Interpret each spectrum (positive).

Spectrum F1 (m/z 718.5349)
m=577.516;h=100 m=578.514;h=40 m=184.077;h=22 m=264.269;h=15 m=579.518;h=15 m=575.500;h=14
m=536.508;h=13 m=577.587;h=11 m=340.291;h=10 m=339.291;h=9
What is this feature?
Ion formula C39H77NO8P+; adduct and structure open. Class: Glycerophospholipids. Confidence 0.98. It comes off at 811 s.
Peaks: 578.514 C36H68NO4+; 577.516 C37H69O4+; 536.508 C34H66NO3+; 339.291 C21H39O3+; 264.269 C18H34N+; 184.077 C12H10NO+

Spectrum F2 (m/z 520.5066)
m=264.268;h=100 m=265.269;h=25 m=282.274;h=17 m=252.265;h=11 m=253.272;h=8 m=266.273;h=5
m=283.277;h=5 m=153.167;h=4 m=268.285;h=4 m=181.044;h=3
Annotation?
Lipid: Cer 18:1;O2/16:0 (C34H67NO3, [M+H-H2O]+). Double-bond positions are not determined. It comes off at 821 s.
Peaks: 264.268 C18H34N+

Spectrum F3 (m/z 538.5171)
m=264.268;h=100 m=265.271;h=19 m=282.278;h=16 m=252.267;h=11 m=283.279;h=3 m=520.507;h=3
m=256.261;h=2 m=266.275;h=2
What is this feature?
Lipid: Cer 18:1;O2/16:0 (C34H67NO3, [M+H]+). Double-bond positions are not determined. It comes off at 821 s.
Peaks: 282.278 C18H36NO+; 264.268 C18H34N+; 252.267 C17H34N+

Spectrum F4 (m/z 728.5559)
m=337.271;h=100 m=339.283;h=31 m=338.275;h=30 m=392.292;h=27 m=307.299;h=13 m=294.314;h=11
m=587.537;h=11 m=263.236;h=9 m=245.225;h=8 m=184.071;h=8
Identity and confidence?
Ion formula C41H79NO7P+; adduct and structure open. Class: Glycerophospholipids. Confidence 1.00. It comes off at 831 s.
Peaks: 587.537 C39H71O3+; 337.271 C21H37O3+; 307.299 C21H39O+; 294.314 C20H40N+; 263.236 C18H31O+; 245.225 C18H29+

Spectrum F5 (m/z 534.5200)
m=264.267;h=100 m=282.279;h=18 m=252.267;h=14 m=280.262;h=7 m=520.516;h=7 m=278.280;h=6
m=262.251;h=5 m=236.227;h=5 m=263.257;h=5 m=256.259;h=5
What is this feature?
Level 3: Cer 18:1;O2/17:0 | C35H69NO3 | [M+H-H2O]+. Double-bond positions are not determined. It comes off at 832 s.
Peaks: 282.279 C18H36NO+; 280.262 C18H34NO+; 264.267 C18H34N+; 262.251 C18H32N+

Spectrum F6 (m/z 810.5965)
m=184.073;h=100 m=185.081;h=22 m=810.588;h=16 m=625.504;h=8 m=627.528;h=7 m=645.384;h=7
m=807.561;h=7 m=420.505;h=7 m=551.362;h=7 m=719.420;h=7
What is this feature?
Fragments are those of a phosphatidylcholine. Mass fits PC 38:4, C46H84NO8P, as [M+H]+. It comes off at 840 s.
Peaks: 185.081 C9H13O4+; 184.073 C5H15NO4P+

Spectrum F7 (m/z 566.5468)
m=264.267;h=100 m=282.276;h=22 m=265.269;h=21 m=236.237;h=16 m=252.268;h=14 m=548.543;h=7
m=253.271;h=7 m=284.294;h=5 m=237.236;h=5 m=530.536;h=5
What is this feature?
Cer 18:1;O2/18:0, C36H71NO3, [M+H]+; ceramide by its class-specific fragments. Double-bond positions are not determined. It comes off at 845 s.
Peaks: 548.543 C36H70NO2+ (H2O lost); 284.294 C18H38NO+; 264.267 C18H34N+; 252.268 C17H34N+; 236.237 C16H30N+

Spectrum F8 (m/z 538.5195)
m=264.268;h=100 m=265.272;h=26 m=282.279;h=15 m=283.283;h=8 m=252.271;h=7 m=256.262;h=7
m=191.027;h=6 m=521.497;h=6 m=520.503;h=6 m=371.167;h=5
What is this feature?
Lipid: Cer 18:1;O2/16:0 (C34H67NO3, [M+H]+). Double-bond positions are not determined. It comes off at 862 s.
Peaks: 521.497 C34H65O3+ (NH3 lost); 282.279 C18H36NO+; 264.268 C18H34N+; 256.262 C16H34NO+

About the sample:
Source: Homo sapiens
Acquired on: maXis
Method: aqueous extract, maXis
Material: gastrointestinal mucosal biopsy or stool
Study: Human dataset
